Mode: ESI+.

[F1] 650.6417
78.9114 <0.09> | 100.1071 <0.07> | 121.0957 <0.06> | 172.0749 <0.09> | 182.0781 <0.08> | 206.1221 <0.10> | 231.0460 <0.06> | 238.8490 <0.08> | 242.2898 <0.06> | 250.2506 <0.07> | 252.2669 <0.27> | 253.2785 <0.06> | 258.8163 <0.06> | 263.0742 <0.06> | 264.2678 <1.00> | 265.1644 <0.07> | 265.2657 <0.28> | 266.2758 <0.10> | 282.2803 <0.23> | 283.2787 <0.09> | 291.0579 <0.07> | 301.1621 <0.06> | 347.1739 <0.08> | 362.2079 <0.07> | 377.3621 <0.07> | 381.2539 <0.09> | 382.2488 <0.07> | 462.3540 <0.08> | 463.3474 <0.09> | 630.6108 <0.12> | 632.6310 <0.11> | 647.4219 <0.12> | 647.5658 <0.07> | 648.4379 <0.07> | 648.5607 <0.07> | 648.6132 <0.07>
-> Fragments: 632.6310 C42H82NO2+, 282.2803 C18H36NO+, 264.2678 C18H34N+, 252.2669 C17H34N+. [M+H]+ of Cer 18:1;O2/24:0, C42H83NO3 (rule-based lipid annotation). Retention 9.8 min.

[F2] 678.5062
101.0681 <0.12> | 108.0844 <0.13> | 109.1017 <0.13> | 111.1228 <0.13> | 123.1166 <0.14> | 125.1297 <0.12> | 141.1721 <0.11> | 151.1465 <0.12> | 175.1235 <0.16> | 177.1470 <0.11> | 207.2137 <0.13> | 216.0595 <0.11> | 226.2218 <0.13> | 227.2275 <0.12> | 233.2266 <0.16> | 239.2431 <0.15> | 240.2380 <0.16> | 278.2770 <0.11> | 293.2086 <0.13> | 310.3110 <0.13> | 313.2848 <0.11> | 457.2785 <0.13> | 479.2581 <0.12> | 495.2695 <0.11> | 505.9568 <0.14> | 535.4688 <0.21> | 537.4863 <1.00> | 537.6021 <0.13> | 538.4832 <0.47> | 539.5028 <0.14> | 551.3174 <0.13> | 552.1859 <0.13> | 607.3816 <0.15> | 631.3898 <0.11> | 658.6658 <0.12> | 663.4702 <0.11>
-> [M+H]+ of PE 31:0, C36H72NO8P (rule-based lipid annotation). Retention 9.8 min.

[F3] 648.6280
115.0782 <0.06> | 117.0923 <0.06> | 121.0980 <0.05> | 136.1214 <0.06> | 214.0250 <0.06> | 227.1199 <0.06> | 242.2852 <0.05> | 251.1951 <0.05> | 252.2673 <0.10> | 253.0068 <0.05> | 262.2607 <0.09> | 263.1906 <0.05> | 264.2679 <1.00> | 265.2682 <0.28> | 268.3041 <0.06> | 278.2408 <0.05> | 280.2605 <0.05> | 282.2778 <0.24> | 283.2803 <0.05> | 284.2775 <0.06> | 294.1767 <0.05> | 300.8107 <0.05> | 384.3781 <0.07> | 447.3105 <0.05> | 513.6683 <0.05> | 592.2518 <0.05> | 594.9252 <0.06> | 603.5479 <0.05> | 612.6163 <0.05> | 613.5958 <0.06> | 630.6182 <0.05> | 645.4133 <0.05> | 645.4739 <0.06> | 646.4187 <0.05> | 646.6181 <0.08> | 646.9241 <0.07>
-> Fragments: 282.2778 C18H36NO+, 264.2679 C18H34N+. Fragments are those of a ceramide. Mass fits Cer 18:1;O2/24:1, C42H81NO3, as [M+H]+. Retention 10.1 min.

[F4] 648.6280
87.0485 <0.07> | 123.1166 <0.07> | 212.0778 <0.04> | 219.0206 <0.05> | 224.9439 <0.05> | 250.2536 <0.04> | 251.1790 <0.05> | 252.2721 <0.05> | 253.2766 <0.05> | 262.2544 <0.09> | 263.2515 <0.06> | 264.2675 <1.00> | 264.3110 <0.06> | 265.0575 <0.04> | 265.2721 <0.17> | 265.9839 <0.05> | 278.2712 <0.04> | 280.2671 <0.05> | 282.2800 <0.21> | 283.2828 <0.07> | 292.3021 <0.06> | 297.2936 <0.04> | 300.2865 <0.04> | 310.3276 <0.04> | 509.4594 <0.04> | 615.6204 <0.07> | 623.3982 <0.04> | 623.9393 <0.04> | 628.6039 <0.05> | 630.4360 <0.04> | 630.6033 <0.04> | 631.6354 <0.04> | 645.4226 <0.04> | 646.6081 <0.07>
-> Fragment formulas: 292.3021 C20H38N+, 282.2800 C18H36NO+, 264.2675 C18H34N+, 262.2544 C18H32N+, 250.2536 C17H32N+, 123.1166 C9H15+. Cer 18:1;O2/24:1, C42H81NO3, [M+H]+; ceramide by its class-specific fragments. Retention 10.4 min.

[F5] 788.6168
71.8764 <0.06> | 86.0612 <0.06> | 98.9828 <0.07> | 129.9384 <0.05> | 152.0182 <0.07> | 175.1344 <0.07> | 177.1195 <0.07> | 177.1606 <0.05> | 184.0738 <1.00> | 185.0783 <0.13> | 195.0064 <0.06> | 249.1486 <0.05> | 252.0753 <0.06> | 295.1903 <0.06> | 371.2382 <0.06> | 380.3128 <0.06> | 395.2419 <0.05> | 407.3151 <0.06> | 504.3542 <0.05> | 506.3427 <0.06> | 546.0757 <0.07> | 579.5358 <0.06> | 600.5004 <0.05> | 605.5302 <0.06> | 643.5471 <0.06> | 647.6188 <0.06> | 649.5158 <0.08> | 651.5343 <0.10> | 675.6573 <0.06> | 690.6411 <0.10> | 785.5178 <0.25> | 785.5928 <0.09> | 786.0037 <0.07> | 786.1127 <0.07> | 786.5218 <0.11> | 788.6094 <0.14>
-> Main product ions: 690.6411 C44H84NO4+, 649.5158 C36H74O7P+, 98.9828 H4O4P+. [M+H]+ of PC 36:1, C44H86NO8P (rule-based lipid annotation). Only the total of carbons and double bonds is known. Retention 10.5 min.

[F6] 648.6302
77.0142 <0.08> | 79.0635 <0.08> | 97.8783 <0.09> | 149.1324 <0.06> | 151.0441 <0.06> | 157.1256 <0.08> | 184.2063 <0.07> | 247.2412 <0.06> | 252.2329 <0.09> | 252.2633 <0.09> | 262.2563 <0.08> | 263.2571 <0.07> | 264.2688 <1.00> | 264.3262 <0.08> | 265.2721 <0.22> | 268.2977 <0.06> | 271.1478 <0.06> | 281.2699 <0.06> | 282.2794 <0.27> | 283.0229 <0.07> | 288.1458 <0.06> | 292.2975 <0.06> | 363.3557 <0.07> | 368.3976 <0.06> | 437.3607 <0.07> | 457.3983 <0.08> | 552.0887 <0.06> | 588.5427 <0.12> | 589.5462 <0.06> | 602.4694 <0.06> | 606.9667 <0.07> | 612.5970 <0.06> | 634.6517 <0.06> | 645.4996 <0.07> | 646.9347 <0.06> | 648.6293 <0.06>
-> Fragments: 282.2794 C18H36NO+, 264.2688 C18H34N+, 252.2329 C16H30NO+, 184.2063 C12H26N+. Cer 18:1;O2/24:1, C42H81NO3, [M+H]+; ceramide by its class-specific fragments. Double-bond positions are not determined. Retention 10.5 min.

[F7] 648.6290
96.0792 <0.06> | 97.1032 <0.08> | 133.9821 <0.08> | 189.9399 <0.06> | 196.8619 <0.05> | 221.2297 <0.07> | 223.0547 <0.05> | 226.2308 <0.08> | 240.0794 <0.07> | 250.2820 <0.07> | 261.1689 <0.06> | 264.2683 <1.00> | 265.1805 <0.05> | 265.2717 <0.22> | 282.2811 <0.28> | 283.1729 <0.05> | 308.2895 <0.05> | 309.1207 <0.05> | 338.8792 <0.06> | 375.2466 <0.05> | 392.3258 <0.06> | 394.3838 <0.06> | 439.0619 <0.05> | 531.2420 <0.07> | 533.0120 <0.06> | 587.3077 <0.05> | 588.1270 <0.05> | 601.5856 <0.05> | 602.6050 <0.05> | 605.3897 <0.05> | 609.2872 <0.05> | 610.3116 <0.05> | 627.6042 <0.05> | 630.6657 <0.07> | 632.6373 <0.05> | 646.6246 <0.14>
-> Peaks explained: 282.2811 C18H36NO+, 264.2683 C18H34N+. ceramide; Cer 18:1;O2/24:1; C42H81NO3; [M+H]+. Retention 10.6 min.

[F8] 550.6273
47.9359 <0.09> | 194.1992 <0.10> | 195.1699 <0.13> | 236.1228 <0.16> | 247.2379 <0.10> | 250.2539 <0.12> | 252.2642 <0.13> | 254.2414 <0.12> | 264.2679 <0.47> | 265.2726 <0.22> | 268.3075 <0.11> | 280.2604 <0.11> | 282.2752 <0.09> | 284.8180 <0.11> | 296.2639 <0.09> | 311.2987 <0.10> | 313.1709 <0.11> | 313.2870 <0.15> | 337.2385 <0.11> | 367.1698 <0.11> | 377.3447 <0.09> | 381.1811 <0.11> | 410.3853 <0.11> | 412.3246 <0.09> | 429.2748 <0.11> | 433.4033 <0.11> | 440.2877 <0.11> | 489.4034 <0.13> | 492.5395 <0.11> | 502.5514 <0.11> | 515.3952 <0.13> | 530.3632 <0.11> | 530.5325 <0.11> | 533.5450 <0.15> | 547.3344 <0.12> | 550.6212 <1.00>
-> Unassigned. Retention 10.6 min.

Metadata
Mass spectrometer: maXis
Preparation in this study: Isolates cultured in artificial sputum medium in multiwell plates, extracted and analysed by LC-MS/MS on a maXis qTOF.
Run type: pooled QC
Project: CF Strains ASM Media
